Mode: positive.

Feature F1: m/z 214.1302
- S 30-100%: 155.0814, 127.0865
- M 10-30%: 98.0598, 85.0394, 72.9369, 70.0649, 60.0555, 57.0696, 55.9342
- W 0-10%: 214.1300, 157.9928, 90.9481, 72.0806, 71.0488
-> Ion C8H16N5O2+, likely [M+H]+ of C8H15N5O2; structure open. Likely class: Carboxylic acids and derivatives. Confidence 0.97. Retention 0.8 min.
Chance of each structure for C8H15N5O2 [M+H]+: 0.46 2-[3-[(2S)-3,6-dioxopiperazin-2-yl]propyl]guanidine, NC(N)=NCCCC1NC(=O)CNC1=O; 0.54 other
Fragment ions: 214.1300 = C8H16N5O2+ (precursor); 155.0814 = C7H11N2O2+ (CH5N3 lost); 127.0865 = C6H11N2O+ (C2H5N3O lost); 98.0598 = C5H8NO+; 85.0394 = C3H5N2O+; 72.0806 = C4H10N+; 71.0488 = C4H7O+; 70.0649 = C4H8N+; 57.0696 = C4H9+

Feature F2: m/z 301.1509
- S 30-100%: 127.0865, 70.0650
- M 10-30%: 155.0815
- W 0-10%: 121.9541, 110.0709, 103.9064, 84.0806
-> Ion C12H21N4O5+, likely [M+H]+ of C12H20N4O5; structure open. Confidence 0.99. Retention 0.8 min.
Chance of each structure for C12H20N4O5 [M+H]+: 0.14 CC(NC(=O)C1CCCN1C(=O)CN)C(=O)NCC(=O)O (in silico); 0.86 other
Fragment ions: 155.0815 = C7H11N2O2+; 127.0865 = C6H11N2O+; 110.0709 = C5H8N3+; 84.0806 = C5H10N+; 70.0650 = C4H8N+

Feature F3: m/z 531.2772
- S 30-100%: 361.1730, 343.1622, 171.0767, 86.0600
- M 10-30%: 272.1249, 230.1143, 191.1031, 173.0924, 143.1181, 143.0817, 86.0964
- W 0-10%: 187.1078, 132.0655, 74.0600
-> Ion C22H39N6O9+, likely [M+H]+ of C22H38N6O9; structure open. Confidence 0.94. Retention 0.8 min.
Fragment ions: 361.1730 = C16H27NO8+•; 187.1078 = C8H15N2O3+; 173.0924 = C7H13N2O3+; 171.0767 = C7H11N2O3+; 143.1181 = C7H15N2O+; 143.0817 = C6H11N2O2+; 132.0655 = C5H10NO3+; 86.0964 = C5H12N+; 86.0600 = C4H8NO+; 74.0600 = C3H8NO+

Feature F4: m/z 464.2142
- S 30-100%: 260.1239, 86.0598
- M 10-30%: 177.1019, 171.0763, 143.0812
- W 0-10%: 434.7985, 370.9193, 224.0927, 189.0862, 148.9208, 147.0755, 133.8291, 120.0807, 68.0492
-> Ion C21H30N5O7+, likely [M+H]+ of C21H29N5O7; structure open. Confidence 0.99. Retention 2.8 min.
Chance of each structure for C21H29N5O7 [M+H]+: 0.22 CC(NC(=O)CNC(=O)C1CC(O)CN1C(=O)C(Cc1ccccc1)NC(=O)CN)C(=O)O (in silico); 0.78 other
Fragment ions: 260.1239 = C10H18N3O5+; 171.0763 = C7H11N2O3+; 143.0812 = C6H11N2O2+; 120.0807 = C8H10N+; 86.0598 = C4H8NO+

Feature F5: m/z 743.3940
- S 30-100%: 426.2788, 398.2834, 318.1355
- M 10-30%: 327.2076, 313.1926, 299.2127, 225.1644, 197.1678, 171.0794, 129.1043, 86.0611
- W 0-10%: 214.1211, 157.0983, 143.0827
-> No annotation. Retention 3.6 min.

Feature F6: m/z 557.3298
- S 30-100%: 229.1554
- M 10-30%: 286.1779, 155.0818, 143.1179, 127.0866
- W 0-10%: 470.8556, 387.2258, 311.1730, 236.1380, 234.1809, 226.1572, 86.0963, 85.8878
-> Ion C25H45N6O8+, likely [M+H]+ of C25H44N6O8; structure open. Confidence 0.98. Retention 4.0 min.
Fragment ions: 387.2258 = C22H31N2O4+; 234.1809 = C10H24N3O3+; 229.1554 = C11H21N2O3+; 155.0818 = C7H11N2O2+; 143.1179 = C7H15N2O+; 127.0866 = C6H11N2O+; 86.0963 = C5H12N+

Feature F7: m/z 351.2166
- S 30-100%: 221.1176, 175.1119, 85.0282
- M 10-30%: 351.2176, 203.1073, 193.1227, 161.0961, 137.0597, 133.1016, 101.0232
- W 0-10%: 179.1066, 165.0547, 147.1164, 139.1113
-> Tentative composition C20H31O5+. Confidence 0.65. Retention 8.7 min.
Fragment ions: 351.2176 = C20H31O5+ (precursor); 221.1176 = C13H17O3+; 203.1073 = C13H15O2+; 193.1227 = C12H17O2+; 179.1066 = C11H15O2+; 175.1119 = C12H15O+; 165.0547 = C9H9O3+; 161.0961 = C11H13O+; 147.1164 = C11H15+; 139.1113 = C9H15O+; 137.0597 = C8H9O2+; 101.0232 = C4H5O3+; 85.0282 = C4H5O2+

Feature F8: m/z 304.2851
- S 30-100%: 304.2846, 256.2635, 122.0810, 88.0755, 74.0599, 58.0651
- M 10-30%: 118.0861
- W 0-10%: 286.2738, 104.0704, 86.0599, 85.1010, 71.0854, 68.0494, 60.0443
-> The ion is C17H38NO3+. Confidence 0.98. Retention 8.8 min.
Fragment ions: 304.2846 = C17H38NO3+ (precursor); 256.2635 = C16H34NO+ (CH4O2 lost); 122.0810 = C4H12NO3+; 118.0861 = C5H12NO2+; 104.0704 = C4H10NO2+; 88.0755 = C4H10NO+; 86.0599 = C4H8NO+; 74.0599 = C3H8NO+; 71.0854 = C5H11+; 60.0443 = C2H6NO+; 58.0651 = C3H8N+

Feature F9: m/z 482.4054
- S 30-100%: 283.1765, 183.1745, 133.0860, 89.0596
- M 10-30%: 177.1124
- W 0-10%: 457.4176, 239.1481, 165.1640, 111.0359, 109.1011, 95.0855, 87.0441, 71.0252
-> Ion C25H56NO7+, likely [M+NH4]+ of C25H52O7; structure open. Likely class: Organooxygen compounds. Confidence 0.90. Retention 9.1 min.
Chance of each structure for C25H52O7 [M+NH4]+: 0.28 CCCCCCCCCCCCCOCCOCCOCCOCCOCCOCCO; 0.06 CCCCCCCCCCCC(C)OCCOCCOCCOCCOCCOCCO (in silico); 0.66 other
Fragment ions: 239.1481 = C10H23O6+; 183.1745 = C12H23O+; 165.1640 = C12H21+; 109.1011 = C8H13+; 87.0441 = C4H7O2+

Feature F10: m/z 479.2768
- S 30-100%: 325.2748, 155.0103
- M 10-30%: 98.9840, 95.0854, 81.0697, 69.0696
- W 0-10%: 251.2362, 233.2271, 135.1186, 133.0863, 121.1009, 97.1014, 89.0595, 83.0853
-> The ion is C23H44O8P+. Confidence 0.91. Retention 9.4 min.
Fragment ions: 325.2748 = C20H37O3+; 251.2362 = C17H31O+; 233.2271 = C17H29+; 155.0103 = C3H8O5P+; 121.1009 = C9H13+; 98.9840 = H4O4P+; 97.1014 = C7H13+; 95.0854 = C7H11+; 89.0595 = C4H9O2+; 83.0853 = C6H11+; 81.0697 = C6H9+; 69.0696 = C5H9+

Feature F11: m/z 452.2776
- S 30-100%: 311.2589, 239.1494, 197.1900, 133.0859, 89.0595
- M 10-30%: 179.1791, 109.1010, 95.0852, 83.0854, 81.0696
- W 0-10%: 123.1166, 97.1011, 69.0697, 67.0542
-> LPE 16:1, C21H42NO7P, [M+H]+; lysophosphatidylethanolamine by its class-specific fragments. Double-bond position and branching are not determined. Retention 9.5 min.
Fragment ions: 311.2589 = C19H35O3+; 197.1900 = C13H25O+; 179.1791 = C13H23+; 123.1166 = C9H15+; 109.1010 = C8H13+; 97.1011 = C7H13+; 95.0852 = C7H11+; 89.0595 = C4H9O2+; 83.0854 = C6H11+; 81.0696 = C6H9+; 69.0697 = C5H9+; 67.0542 = C5H7+

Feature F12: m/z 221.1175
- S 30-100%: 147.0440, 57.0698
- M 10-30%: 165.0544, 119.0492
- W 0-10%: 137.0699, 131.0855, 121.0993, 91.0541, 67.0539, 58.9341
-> The ion is C13H17O3+. Confidence 1.00. Retention 9.6 min.
Fragment ions: 165.0544 = C9H9O3+ (C4H8 lost); 147.0440 = C9H7O2+ (C4H10O lost); 119.0492 = C8H7O+; 91.0541 = C7H7+; 57.0698 = C4H9+

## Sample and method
Acquired on: Orbitrap ID-X
Method: Orbitrap ID-X LC-MS/MS
Run type: blank
Study: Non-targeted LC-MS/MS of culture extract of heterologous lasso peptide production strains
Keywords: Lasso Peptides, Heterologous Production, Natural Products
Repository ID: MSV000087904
